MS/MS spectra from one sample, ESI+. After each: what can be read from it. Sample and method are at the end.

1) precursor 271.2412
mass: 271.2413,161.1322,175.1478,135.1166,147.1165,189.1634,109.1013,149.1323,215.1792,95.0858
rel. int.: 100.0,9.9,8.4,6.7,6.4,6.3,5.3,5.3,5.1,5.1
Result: The ion is C20H31+. Eluted at 17.9 min. CE 25.
Annotated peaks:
  95.0858 C7H11+ (C13H20 lost)
  109.1013 C8H13+ (C12H18 lost)
  135.1166 C10H15+ (C10H16 lost)
  147.1165 C11H15+ (C9H16 lost)
  149.1323 C11H17+ (C9H14 lost)
  161.1322 C12H17+ (C8H14 lost)
  175.1478 C13H19+ (C7H12 lost)
  189.1634 C14H21+ (C6H10 lost)
  215.1792 C16H23+ (C4H8 lost)
  271.2413 C20H31+ (precursor)

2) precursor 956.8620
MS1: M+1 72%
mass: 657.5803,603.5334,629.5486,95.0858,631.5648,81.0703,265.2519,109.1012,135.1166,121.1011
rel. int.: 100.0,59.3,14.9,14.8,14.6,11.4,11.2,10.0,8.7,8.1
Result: triacylglycerol; TG 58:4; C61H110O6; [M+NH4]+. Eluted at 17.9 min. CE 25.
Annotated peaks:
  81.0703 C6H9+
  95.0858 C7H11+
  109.1012 C8H13+
  121.1011 C9H13+
  135.1166 C10H15+
  603.5334 C39H71O4+
  631.5648 C41H75O4+
  657.5803 C43H77O4+

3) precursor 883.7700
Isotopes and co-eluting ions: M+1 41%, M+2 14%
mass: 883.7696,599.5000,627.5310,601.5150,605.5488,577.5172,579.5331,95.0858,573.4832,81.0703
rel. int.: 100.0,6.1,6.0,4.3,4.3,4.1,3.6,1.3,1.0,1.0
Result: Ion C55H104NaO6+, likely [M+Na]+ of C55H104O6; structure open. Class: Glycerolipids. Eluted at 17.9 min. CE 25.
Annotated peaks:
  81.0703 C6H9+
  95.0858 C7H11+
  577.5172 C35H70NaO4+
  579.5331 C35H72NaO4+
  599.5000 C37H68NaO4+
  605.5488 C37H74NaO4+
  627.5310 C39H72NaO4+
  883.7696 C55H104NaO6+ (precursor)

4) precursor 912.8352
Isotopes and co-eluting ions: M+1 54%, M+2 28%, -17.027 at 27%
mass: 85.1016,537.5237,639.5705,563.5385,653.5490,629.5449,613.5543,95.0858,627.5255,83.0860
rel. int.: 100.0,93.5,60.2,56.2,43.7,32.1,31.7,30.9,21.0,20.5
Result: Ion C59H110NO5+, likely [M+NH4]+ of C59H106O5; structure open. Eluted at 17.9 min. CE 25.
Annotated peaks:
  83.0860 C6H11+
  85.1016 C6H13+
  95.0858 C7H11+
  537.5237 C35H69O3+
  563.5385 C37H71O3+
  613.5543 C41H73O3+
  639.5705 C43H75O3+

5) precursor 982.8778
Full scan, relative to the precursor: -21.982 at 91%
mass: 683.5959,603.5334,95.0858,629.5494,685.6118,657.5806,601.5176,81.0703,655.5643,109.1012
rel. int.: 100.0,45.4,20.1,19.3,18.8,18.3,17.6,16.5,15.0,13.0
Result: Level 3: TG 60:5 | C63H112O6 | [M+NH4]+. Eluted at 17.9 min. CE 25.
Annotated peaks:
  81.0703 C6H9+
  95.0858 C7H11+
  109.1012 C8H13+
  601.5176 C39H69O4+
  603.5334 C39H71O4+
  629.5494 C41H73O4+
  657.5806 C43H77O4+
  683.5959 C45H79O4+
  685.6118 C45H81O4+

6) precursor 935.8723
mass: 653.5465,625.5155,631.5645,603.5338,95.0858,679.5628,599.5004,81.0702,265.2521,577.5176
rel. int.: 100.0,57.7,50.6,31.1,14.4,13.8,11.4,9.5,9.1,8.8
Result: The ion is C58H115N2O6+. This ion alone may not settle the call. Eluted at 17.9 min. CE 25.
Annotated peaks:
  81.0702 C6H9+
  95.0858 C7H11+
  265.2521 C18H33O+
  577.5176 C32H69N2O6+
  599.5004 C34H67N2O6+
  625.5155 C36H69N2O6+
  631.5645 C36H75N2O6+
  653.5465 C38H73N2O6+

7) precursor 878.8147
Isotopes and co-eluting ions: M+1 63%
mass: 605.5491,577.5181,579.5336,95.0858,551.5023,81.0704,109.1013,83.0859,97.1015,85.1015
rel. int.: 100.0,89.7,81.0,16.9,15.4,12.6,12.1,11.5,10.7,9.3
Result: Level 3: TG 52:1 | C55H104O6 | [M+NH4]+. Eluted at 17.9 min. CE 25.
Annotated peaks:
  81.0704 C6H9+
  83.0859 C6H11+
  85.1015 C6H13+
  95.0858 C7H11+
  97.1015 C7H13+
  109.1013 C8H13+
  551.5023 C35H67O4+
  577.5181 C37H69O4+
  579.5336 C37H71O4+
  605.5491 C39H73O4+

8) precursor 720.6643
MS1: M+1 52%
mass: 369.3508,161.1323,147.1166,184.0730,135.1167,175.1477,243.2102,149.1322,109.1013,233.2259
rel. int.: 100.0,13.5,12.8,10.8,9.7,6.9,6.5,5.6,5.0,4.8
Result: Lipid: CE 22:3 (C49H82O2, [M+NH4]+). Eluted at 17.9 min. CE 25.
Annotated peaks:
  109.1013 C8H13+
  135.1167 C10H15+
  147.1166 C11H15+
  149.1322 C11H17+
  161.1323 C12H17+
  175.1477 C13H19+
  233.2259 C17H29+
  243.2102 C18H27+
  369.3508 C27H45+

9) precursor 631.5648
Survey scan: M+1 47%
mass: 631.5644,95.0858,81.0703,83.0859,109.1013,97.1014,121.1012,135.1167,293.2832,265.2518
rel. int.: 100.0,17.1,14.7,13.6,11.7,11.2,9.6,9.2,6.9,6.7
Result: The ion is C41H75O4+. Eluted at 17.9 min. CE 25.
Annotated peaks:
  81.0703 C6H9+
  83.0859 C6H11+
  95.0858 C7H11+
  97.1014 C7H13+
  109.1013 C8H13+
  121.1012 C9H13+
  135.1167 C10H15+
  293.2832 C20H37O+
  631.5644 C41H75O4+ (precursor)

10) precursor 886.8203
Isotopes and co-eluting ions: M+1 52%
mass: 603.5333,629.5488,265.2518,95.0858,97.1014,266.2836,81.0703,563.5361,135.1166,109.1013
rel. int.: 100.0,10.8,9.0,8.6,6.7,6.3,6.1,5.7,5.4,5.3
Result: Tentative composition C57H108NO5+. Eluted at 17.9 min. CE 25.
Annotated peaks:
  81.0703 C6H9+
  95.0858 C7H11+
  97.1014 C7H13+
  109.1013 C8H13+
  135.1166 C10H15+
  266.2836 C18H36N+
  603.5333 C39H71O4+

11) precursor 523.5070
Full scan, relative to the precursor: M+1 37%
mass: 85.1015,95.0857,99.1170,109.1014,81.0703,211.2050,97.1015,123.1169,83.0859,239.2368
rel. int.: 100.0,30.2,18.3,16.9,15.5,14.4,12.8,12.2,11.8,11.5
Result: Tentative composition C34H67O3+. Eluted at 17.9 min. CE 25.
Annotated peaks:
  81.0703 C6H9+
  83.0859 C6H11+
  85.1015 C6H13+
  95.0857 C7H11+
  97.1015 C7H13+
  99.1170 C7H15+
  109.1014 C8H13+
  123.1169 C9H15+
  211.2050 C14H27O+
  239.2368 C16H31O+

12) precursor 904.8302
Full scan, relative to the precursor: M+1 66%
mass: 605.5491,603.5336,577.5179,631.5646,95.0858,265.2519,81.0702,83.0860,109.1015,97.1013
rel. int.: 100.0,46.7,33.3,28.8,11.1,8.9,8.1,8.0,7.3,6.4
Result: [M+NH4]+ of TG 54:2, C57H106O6 (rule-based lipid annotation). Eluted at 17.9 min. CE 25.
Annotated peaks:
  81.0702 C6H9+
  83.0860 C6H11+
  95.0858 C7H11+
  97.1013 C7H13+
  109.1015 C8H13+
  265.2519 C18H33O+
  577.5179 C37H69O4+
  603.5336 C39H71O4+
  605.5491 C39H73O4+
  631.5646 C41H75O4+

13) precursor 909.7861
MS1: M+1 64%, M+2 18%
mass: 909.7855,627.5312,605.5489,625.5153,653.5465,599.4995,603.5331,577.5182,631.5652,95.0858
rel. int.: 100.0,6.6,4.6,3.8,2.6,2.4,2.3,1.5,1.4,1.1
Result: Tentative composition C57H106NaO6+. Eluted at 17.9 min. CE 25.
Annotated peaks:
  95.0858 C7H11+
  603.5331 C37H72NaO4+
  625.5153 C39H70NaO4+
  627.5312 C39H72NaO4+
  653.5465 C41H74NaO4+
  909.7855 C57H106NaO6+ (precursor)

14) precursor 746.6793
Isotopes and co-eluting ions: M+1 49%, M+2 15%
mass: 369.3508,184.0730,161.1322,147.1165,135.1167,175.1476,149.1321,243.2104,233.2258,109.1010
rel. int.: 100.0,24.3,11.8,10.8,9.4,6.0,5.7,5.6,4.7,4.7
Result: [M+NH4]+ of CE 24:4, C51H84O2 (rule-based lipid annotation). Eluted at 17.9 min. CE 25.
Annotated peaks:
  109.1010 C8H13+
  135.1167 C10H15+
  147.1165 C11H15+
  149.1321 C11H17+
  161.1322 C12H17+
  175.1476 C13H19+
  233.2258 C17H29+
  243.2104 C18H27+
  369.3508 C27H45+

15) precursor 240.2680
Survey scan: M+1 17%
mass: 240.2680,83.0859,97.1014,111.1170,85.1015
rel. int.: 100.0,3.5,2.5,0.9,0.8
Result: The ion is C16H34N+. Eluted at 17.9 min. CE 25.
Annotated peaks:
  83.0859 C6H11+ (C10H23N lost)
  85.1015 C6H13+ (C10H21N lost)
  97.1014 C7H13+ (C9H21N lost)
  111.1170 C8H15+ (C8H19N lost)
  240.2680 C16H34N+ (precursor)

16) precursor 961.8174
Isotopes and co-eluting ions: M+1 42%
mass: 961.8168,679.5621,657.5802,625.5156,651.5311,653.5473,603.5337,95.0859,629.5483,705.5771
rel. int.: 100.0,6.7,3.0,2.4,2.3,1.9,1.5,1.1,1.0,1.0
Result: Tentative composition C61H110NaO6+. Eluted at 17.9 min. CE 25.
Annotated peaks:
  95.0859 C7H11+
  625.5156 C39H70NaO4+
  629.5483 C39H74NaO4+
  651.5311 C41H72NaO4+
  653.5473 C41H74NaO4+
  679.5621 C43H76NaO4+
  961.8168 C61H110NaO6+ (precursor)

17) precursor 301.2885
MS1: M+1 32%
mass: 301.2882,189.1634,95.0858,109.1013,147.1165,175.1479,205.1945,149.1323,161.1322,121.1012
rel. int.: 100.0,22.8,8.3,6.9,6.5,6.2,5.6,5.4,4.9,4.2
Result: The ion is C22H37+. Eluted at 17.9 min. CE 25.
Annotated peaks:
  95.0858 C7H11+
  109.1013 C8H13+ (C14H24 lost)
  121.1012 C9H13+ (C13H24 lost)
  147.1165 C11H15+ (C11H22 lost)
  149.1323 C11H17+ (C11H20 lost)
  161.1322 C12H17+ (C10H20 lost)
  175.1479 C13H19+ (C9H18 lost)
  189.1634 C14H21+ (C8H16 lost)
  205.1945 C15H25+ (C7H12 lost)
  301.2882 C22H37+ (precursor)

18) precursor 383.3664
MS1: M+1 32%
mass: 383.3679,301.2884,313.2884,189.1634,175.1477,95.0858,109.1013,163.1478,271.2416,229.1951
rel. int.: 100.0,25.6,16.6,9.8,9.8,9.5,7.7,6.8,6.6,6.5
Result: The ion is C28H47+. Class: Steroids and steroid derivatives. Eluted at 17.9 min. CE 25.
Annotated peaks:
  95.0858 C7H11+
  109.1013 C8H13+
  163.1478 C12H19+
  175.1477 C13H19+
  189.1634 C14H21+ (C14H26 lost)
  229.1951 C17H25+ (C11H22 lost)
  271.2416 C20H31+ (C8H16 lost)
  301.2884 C22H37+ (C6H10 lost)
  313.2884 C23H37+ (C5H10 lost)
  383.3679 C28H47+ (precursor)

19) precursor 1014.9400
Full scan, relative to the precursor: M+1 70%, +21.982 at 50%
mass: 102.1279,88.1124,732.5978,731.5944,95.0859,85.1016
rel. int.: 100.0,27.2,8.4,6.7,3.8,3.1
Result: The ion is C65H124NO6+. Eluted at 17.9 min. CE 25.

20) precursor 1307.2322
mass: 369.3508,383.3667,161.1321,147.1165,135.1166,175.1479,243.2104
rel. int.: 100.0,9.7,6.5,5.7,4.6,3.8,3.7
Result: No confident match or formula. Eluted at 17.9 min. CE 25.

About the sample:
Source: Homo sapiens
Mass spectrometer: ABI Sciex 6600 TripleTOF
This injection: strain: PLC/PRF/5 (PLC) hepatocellular carcinoma cell line; genotype: circLARP2 knockout; material: Cultured cells; chromatography: HILIC; ACQUITY UPLC BEH Amide (100 x 2.1mm,1.7um)
Title: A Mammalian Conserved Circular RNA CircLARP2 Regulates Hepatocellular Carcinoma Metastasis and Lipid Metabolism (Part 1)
